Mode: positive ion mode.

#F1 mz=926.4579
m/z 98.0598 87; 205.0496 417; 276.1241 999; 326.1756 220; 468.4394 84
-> No confident match or formula. Eluted at 10.7 min.

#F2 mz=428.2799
m/z 72.0806 999 C4H10N+; 81.0698 82 C6H9+; 95.0854 137 C7H11+; 98.0599 72 C5H8NO+; 109.1013 79 C8H13+; 135.0440 965 C8H7O2+; 161.0600 79 C10H9O2+; 173.0605 61 C11H9O2+; 216.1382 63 C14H18NO+; 357.2062 59 C22H29O4+
-> Ion C26H38NO4+, likely [M+H]+ of C26H37NO4; structure open. Class: Benzodioxoles. Confidence 0.96. Eluted at 10.8 min.

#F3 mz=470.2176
m/z 70.0650 400 C4H8N+; 98.0599 999 C5H8NO+; 152.0469 351 C8H8O3+•; 165.0548 216 C9H9O3+; 179.0708 37; 205.0497 69 C11H9O4+; 246.1128 54 C14H16NO3+; 248.1287 152 C14H18NO3+; 276.1234 54 C15H18NO4+; 277.1312 46
-> C26H32NO7+ fits the precursor and fragments; [M+H]+ of C26H31NO7. Structure not assigned. Eluted at 10.8 min.

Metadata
Source: Piper
Mass spectrometer: Orbitrap ID-X
Preparation in this study: Leaf tissue extracted with ethanol/water (75:25); LC-HRMS on Orbitrap ID-X, dd-MS2 acquisition, 1 uL injection.
Method: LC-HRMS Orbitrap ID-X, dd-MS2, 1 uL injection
Material: leaf
Extract: ethanol/water 75:25
Data set: Piper Plants LC-HRMS Screening
